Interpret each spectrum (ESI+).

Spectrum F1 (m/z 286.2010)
Mz 286.201 Int 5815 [C15H28NO4+ precursor] / Mz 269.138 Int 1387 / Mz 251.127 Int 1031 / Mz 245.069 Int 347 / Mz 227.128 Int 1154 [C12H19O4+ (loss of C3H9N)] /
Mz 209.117 Int 917 [C12H17O3+ (loss of C3H11NO)] / Mz 207.139 Int 406 [C13H19O2+ (loss of C2H9NO2)] / Mz 181.122 Int 361 / Mz 163.111 Int 490 / Mz 127.075 Int 437 [C7H11O2+] /
Mz 125.096 Int 438 [C8H13O+] / Mz 125.060 Int 603 [C7H9O2+] / Mz 121.101 Int 322 / Mz 107.086 Int 392 / Mz 99.044 Int 346 /
Mz 97.101 Int 403 [C7H13+] / Mz 97.065 Int 473 [C6H9O+] / Mz 86.032 Int 451 / Mz 85.028 Int 10000 [C4H5O2+] / Mz 60.081 Int 1155 [C3H10N+]
-> Fragments are those of a acylcarnitine. Mass fits CAR 8:1, C15H27NO4, as [M+H]+. RT 3.1 min.

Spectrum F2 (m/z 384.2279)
Mz 367.202 Int 684 [C22H27N2O3+ (loss of NH3)] / Mz 300.178 Int 930 / Mz 299.175 Int 4607 [C18H23N2O2+ (loss of C4H7NO)] / Mz 282.167 Int 389 / Mz 281.164 Int 1793 [C18H21N2O+] /
Mz 233.128 Int 1417 [C13H17N2O2+] / Mz 188.107 Int 564 [C12H14NO+] / Mz 162.091 Int 891 [C10H12NO+] / Mz 153.110 Int 740 / Mz 152.107 Int 10000 [C9H14NO+] /
Mz 134.097 Int 930 [C9H12N+] / Mz 121.084 Int 341 / Mz 120.081 Int 7104 [C8H10N+] / Mz 118.073 Int 300 / Mz 117.070 Int 2708 [C9H9+] /
Mz 91.890 Int 308 / Mz 91.054 Int 1078 [C7H7+] / Mz 86.060 Int 547 [C4H8NO+]
-> Ion C22H30N3O3+, likely [M+H]+ of C22H29N3O3; structure open. Likely class: Carboxylic acids and derivatives. Estimated probability 0.98. RT 3.2 min.
Ranked candidates for C22H29N3O3 [M+H]+: NCCCC(=O)NC(Cc1ccccc1)C(=O)NC(CO)Cc1ccccc1 (in silico), p=0.13; not listed, p=0.87

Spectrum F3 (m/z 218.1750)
Mz 210.192 Int 332 / Mz 189.994 Int 304 / Mz 184.142 Int 1160 / Mz 183.138 Int 10000 [C11H19O2+ (loss of H2O + NH3)] / Mz 183.103 Int 393 /
Mz 176.972 Int 846 / Mz 172.952 Int 491 / Mz 172.943 Int 431 / Mz 165.127 Int 1680 [C11H17O+ (loss of 2 H2O + NH3)] / Mz 159.080 Int 359 /
Mz 151.076 Int 324 / Mz 147.117 Int 510 [C11H15+ (loss of H9NO3)] / Mz 141.128 Int 745 [C9H17O+ (loss of C2H7NO2)] / Mz 137.133 Int 703 [C10H17+ (loss of CH7NO3)] / Mz 123.117 Int 714 [C9H15+ (loss of C2H9NO3)] /
Mz 123.081 Int 335 / Mz 121.101 Int 501 [C9H13+ (loss of C2H11NO3)] / Mz 107.086 Int 523 [C8H11+] / Mz 95.086 Int 606 [C7H11+] / Mz 82.945 Int 739 /
Mz 81.070 Int 337 / Mz 71.049 Int 654 [C4H7O+]
-> The ion is C11H24NO3+. Estimated probability 0.97. RT 3.2 min.

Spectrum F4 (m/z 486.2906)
Mz 425.437 Int 337 / Mz 288.100 Int 307 / Mz 279.144 Int 315 / Mz 235.117 Int 510 [C10H19O6+] / Mz 207.123 Int 353 /
Mz 191.092 Int 349 / Mz 177.112 Int 314 / Mz 155.107 Int 721 [C9H15O2+] / Mz 147.065 Int 816 [C6H11O4+] / Mz 133.086 Int 1379 [C6H13O3+] /
Mz 131.071 Int 547 [C6H11O3+] / Mz 127.112 Int 1434 [C8H15O+] / Mz 123.080 Int 313 / Mz 109.101 Int 811 [C8H13+] / Mz 104.042 Int 593 /
Mz 103.075 Int 498 [C5H11O2+] / Mz 103.039 Int 10000 [C4H7O3+] / Mz 99.044 Int 311 / Mz 91.888 Int 555 / Mz 89.060 Int 1990 [C4H9O2+] /
Mz 87.044 Int 1714 [C4H7O2+]
-> Ion C21H44NO11+, likely [M+NH4]+ of C21H40O11; structure open. Likely class: Carboxylic acids and derivatives. Estimated probability 0.94. RT 3.3 min.
Ranked candidates for C21H40O11 [M+NH4]+: C=CCOCCOCCOCCOCCOCCOCCOCCOCCOCC(=O)O, p=0.31; CC(C)(C)OC(=O)CCOCCOCCOCCOCCOCCOCCOCC(=O)O, p=0.05; not listed, p=0.64

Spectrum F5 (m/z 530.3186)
Mz 235.117 Int 376 / Mz 194.220 Int 313 / Mz 187.818 Int 304 / Mz 155.107 Int 1213 [C9H15O2+] / Mz 150.000 Int 323 /
Mz 147.065 Int 612 [C6H11O4+] / Mz 133.086 Int 1724 [C6H13O3+] / Mz 131.071 Int 371 / Mz 121.086 Int 326 / Mz 116.891 Int 311 /
Mz 116.028 Int 303 / Mz 104.042 Int 622 / Mz 103.039 Int 10000 [C4H7O3+] / Mz 101.959 Int 325 / Mz 99.044 Int 685 [C5H7O2+] /
Mz 89.060 Int 1522 [C4H9O2+] / Mz 87.044 Int 1912 [C4H7O2+] / Mz 82.897 Int 321 / Mz 59.050 Int 685 [C3H7O+]
-> Ion C23H48NO12+, likely [M+NH4]+ of C23H44O12; structure open. Likely class: Carboxylic acids and derivatives. Estimated probability 0.94. RT 3.4 min.

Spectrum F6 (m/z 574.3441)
Mz 235.118 Int 702 [C10H19O6+] / Mz 207.123 Int 300 / Mz 191.092 Int 404 [C8H15O5+] / Mz 177.112 Int 1024 [C8H17O4+] / Mz 163.097 Int 327 /
Mz 155.107 Int 862 [C9H15O2+] / Mz 147.065 Int 1064 [C6H11O4+] / Mz 133.086 Int 1368 [C6H13O3+] / Mz 131.071 Int 424 [C6H11O3+] / Mz 129.091 Int 348 /
Mz 104.042 Int 336 / Mz 103.039 Int 10000 [C4H7O3+] / Mz 89.060 Int 2389 [C4H9O2+] / Mz 87.044 Int 1262 [C4H7O2+]
-> Ion C25H52NO13+, likely [M+NH4]+ of C25H48O13; structure open. Likely class: Carboxylic acids and derivatives. Estimated probability 0.95. RT 3.4 min.

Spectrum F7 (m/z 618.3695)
Mz 191.091 Int 382 / Mz 175.096 Int 307 / Mz 155.107 Int 1099 [C9H15O2+] / Mz 147.065 Int 338 / Mz 133.086 Int 1176 [C6H13O3+] /
Mz 131.070 Int 580 [C6H11O3+] / Mz 107.070 Int 301 / Mz 104.042 Int 361 / Mz 103.039 Int 10000 [C4H7O3+] / Mz 89.060 Int 1876 [C4H9O2+] /
Mz 87.044 Int 1708 [C4H7O2+] / Mz 59.050 Int 502 [C3H7O+]
-> Ion C27H56NO14+, likely [M+NH4]+ of C27H52O14; structure open. Likely class: Carboxylic acids and derivatives. Estimated probability 0.94. RT 3.4 min.

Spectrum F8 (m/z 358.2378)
Mz 358.237 Int 10000 [C22H32NO3+ precursor] / Mz 341.230 Int 355 / Mz 340.227 Int 1061 [C22H30NO2+ (loss of H2O)] / Mz 258.149 Int 169 [C16H20NO2+] / Mz 199.112 Int 302 [C14H15O+] /
Mz 189.128 Int 753 [C13H17O+ from *C(O)(c1ccccc1)C1CCCCC1] / Mz 171.117 Int 452 [C13H15+] / Mz 143.126 Int 309 / Mz 142.123 Int 3391 [C8H16NO+ from *OCC#CCN(CC)CC] / Mz 129.070 Int 319 [C10H9+] /
Mz 125.116 Int 311 / Mz 124.112 Int 3049 [C8H14N+ from *CC#CCN(CC)CC] / Mz 122.097 Int 389 [C8H12N+] / Mz 109.089 Int 363 / Mz 108.081 Int 217 [C7H10N+] /
Mz 107.049 Int 432 [C7H7O+] / Mz 105.034 Int 1488 [C7H5O+] / Mz 97.028 Int 1527 [C5H5O2+] / Mz 96.081 Int 925 [C6H10N+] / Mz 95.073 Int 283 /
Mz 94.065 Int 584 [C6H8N+] / Mz 91.054 Int 269 [C7H7+] / Mz 84.081 Int 281 [C5H10N+] / Mz 83.086 Int 276 [C6H11+] / Mz 82.065 Int 1169 [C5H8N+] /
Mz 81.070 Int 399 [C6H9+] / Mz 79.054 Int 662 [C6H7+] / Mz 72.081 Int 1833 [C4H10N+ from *N(CC)CC] / Mz 70.065 Int 287 [C4H8N+] / Mz 69.034 Int 536 [C4H5O+] /
Mz 68.050 Int 720 [C4H6N+] / Mz 67.054 Int 166 [C5H7+] / Mz 58.066 Int 500 [C3H8N+] / Mz 56.050 Int 291 [C3H6N+] / Mz 55.055 Int 403 [C4H7+] /
Mz 54.034 Int 1317 [C3H4N+]
-> Level 2: oxybutynin | C22H31NO3 | [M+H]+ | CCN(CC)CC#CCOC(=O)C(O)(c1ccccc1)C1CCCCC1. Compound class: Benzene and substituted derivatives. RT 3.9 min.

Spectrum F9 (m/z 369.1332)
Mz 178.058 Int 1163 / Mz 177.055 Int 10000 [C10H9O3+] / Mz 145.029 Int 2690 [C9H5O2+]
-> curcumin, COc1cc(C=CC(=O)CC(=O)C=Cc2ccc(O)c(OC)c2)ccc1O or a close isomer (C21H20O6, [M+H]+). Likely class: Diarylheptanoids. Estimated probability 0.95. RT 3.9 min.
Ranked candidates for C21H20O6 [M+H]+: curcumin, COc1cc(C=CC(=O)CC(=O)C=Cc2ccc(O)c(OC)c2)ccc1O, p=0.43; COc1ccc(C=CC(=O)CC(=O)C=Cc2cccc(O)c2OC)cc1O, p=0.03; not listed, p=0.54

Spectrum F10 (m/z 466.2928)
Mz 442.187 Int 309 / Mz 413.824 Int 341 / Mz 412.358 Int 378 / Mz 331.073 Int 320 / Mz 326.277 Int 2566 /
Mz 325.274 Int 10000 [C20H37O3+] / Mz 275.963 Int 322 / Mz 262.923 Int 1388 / Mz 194.935 Int 813 / Mz 193.960 Int 320 /
Mz 180.850 Int 355 / Mz 135.117 Int 593 [C10H15+] / Mz 123.117 Int 402 [C9H15+] / Mz 121.101 Int 730 [C9H13+] / Mz 109.101 Int 380 /
Mz 107.085 Int 470 [C8H11+] / Mz 97.101 Int 1062 [C7H13+] / Mz 95.086 Int 1074 [C7H11+] / Mz 93.070 Int 300 / Mz 83.086 Int 469 [C6H11+] /
Mz 81.070 Int 1031 [C6H9+] / Mz 69.070 Int 1409 [C5H9+] / Mz 67.055 Int 444 [C5H7+] / Mz 64.978 Int 673 / Mz 57.070 Int 440 [C4H9+] /
Mz 57.034 Int 428 [C3H5O+] / Mz 55.055 Int 404 [C4H7+]
-> Level 3: LPE 17:1 | C22H44NO7P | [M+H]+. RT 5.1 min.

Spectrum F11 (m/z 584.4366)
Mz 542.208 Int 336 / Mz 538.355 Int 320 / Mz 490.960 Int 343 / Mz 280.985 Int 338 / Mz 271.264 Int 445 [C17H35O2+] /
Mz 253.999 Int 355 / Mz 191.092 Int 441 [C8H15O5+] / Mz 177.112 Int 475 [C8H17O4+] / Mz 147.102 Int 493 [C7H15O3+] / Mz 147.065 Int 1409 [C6H11O4+] /
Mz 133.086 Int 1672 [C6H13O3+] / Mz 131.071 Int 333 / Mz 104.042 Int 511 / Mz 103.076 Int 983 [C5H11O2+] / Mz 103.039 Int 10000 [C4H7O3+] /
Mz 89.060 Int 3418 [C4H9O2+] / Mz 87.044 Int 1599 [C4H7O2+] / Mz 85.101 Int 2932 [C6H13+] / Mz 71.086 Int 3474 [C5H11+] / Mz 69.070 Int 574 [C5H9+] /
Mz 59.050 Int 960 [C3H7O+] / Mz 57.070 Int 3938 [C4H9+]
-> Ion C29H62NO10+, likely [M+NH4]+ of C29H58O10; structure open. Likely class: Carboxylic acids and derivatives. Estimated probability 0.97. RT 6.0 min.
Ranked candidates for C29H58O10 [M+NH4]+: CCCCCCCCCCCCCOCCOCCOCCOCCOCCOCCOCCOCC(=O)O, p=0.50; not listed, p=0.50

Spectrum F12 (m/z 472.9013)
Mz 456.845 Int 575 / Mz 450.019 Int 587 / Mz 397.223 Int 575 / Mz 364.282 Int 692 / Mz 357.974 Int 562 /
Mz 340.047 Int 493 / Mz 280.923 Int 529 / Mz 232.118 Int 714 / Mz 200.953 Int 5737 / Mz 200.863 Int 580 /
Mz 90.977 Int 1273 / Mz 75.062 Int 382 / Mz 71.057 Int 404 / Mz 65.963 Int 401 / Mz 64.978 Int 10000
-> No confident match or formula. RT 6.4 min.

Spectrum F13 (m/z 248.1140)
Mz 243.957 Int 481 / Mz 233.036 Int 497 / Mz 221.123 Int 445 / Mz 220.119 Int 2510 [C10H14N5O+ (loss of CO)] / Mz 207.088 Int 1125 [C9H11N4O2+ (loss of C2H3N)] /
Mz 205.120 Int 639 / Mz 202.109 Int 1166 [C10H12N5+ (loss of CH2O2)] / Mz 180.096 Int 850 / Mz 179.093 Int 7852 [C8H11N4O+ (loss of C3H3NO)] / Mz 165.077 Int 574 [C7H9N4O+ (loss of C4H5NO)] /
Mz 162.086 Int 671 / Mz 161.082 Int 10000 [C8H9N4+ (loss of C3H5NO2)] / Mz 137.082 Int 5420 [C6H9N4+] / Mz 125.091 Int 814 / Mz 124.087 Int 6616 [C6H10N3+] /
Mz 101.010 Int 446 / Mz 90.043 Int 469 / Mz 59.061 Int 556 [C2H7N2+]
-> Best ion formula, uncertain: C11H14N5O2+. Estimated probability 0.61. RT 7.8 min.

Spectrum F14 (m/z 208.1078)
Mz 208.108 Int 10000 [C10H14N3O2+ precursor] / Mz 192.102 Int 470 / Mz 190.098 Int 3079 [C10H12N3O+ (loss of H2O)] / Mz 168.085 Int 481 / Mz 167.101 Int 506 /
Mz 167.093 Int 386 / Mz 167.082 Int 2056 [C8H11N2O2+ (loss of C2H3N)] / Mz 166.117 Int 957 / Mz 166.098 Int 4534 [C8H12N3O+ (loss of C2H2O)] / Mz 165.113 Int 2715 /
Mz 163.097 Int 782 / Mz 151.099 Int 540 [C9H13NO+•] / Mz 150.103 Int 843 [C8H12N3+ (loss of C2H2O2)] / Mz 150.066 Int 1748 [C7H8N3O+ (loss of C3H6O)] / Mz 149.082 Int 644 /
Mz 149.071 Int 1212 [C8H9N2O+ (loss of C2H5NO)] / Mz 148.087 Int 1008 [C8H10N3+ (loss of C2H4O2)] / Mz 140.068 Int 941 / Mz 139.123 Int 478 / Mz 137.082 Int 514 /
Mz 125.071 Int 1036 [C6H9N2O+ (loss of C4H5NO)] / Mz 124.087 Int 1613 [C6H10N3+ (loss of C4H4O2)] / Mz 117.960 Int 799 / Mz 112.087 Int 665 [C5H10N3+ (loss of C5H4O2)] / Mz 108.055 Int 455 [C5H6N3+] /
Mz 107.060 Int 1320 [C6H7N2+] / Mz 101.041 Int 387 / Mz 85.076 Int 483 [C4H9N2+] / Mz 84.081 Int 447 [C5H10N+] / Mz 73.065 Int 855 [C4H9O+] /
Mz 72.081 Int 405 [C4H10N+] / Mz 60.081 Int 474 [C3H10N+] / Mz 59.061 Int 753 [C2H7N2+] / Mz 52.922 Int 339
-> The ion is C10H14N3O2+. Estimated probability 0.92. RT 8.2 min.

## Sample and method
Organism: Homo sapiens
Instrument: Q Exactive
Run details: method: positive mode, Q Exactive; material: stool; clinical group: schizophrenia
Dataset: Schizophrenia and aging study
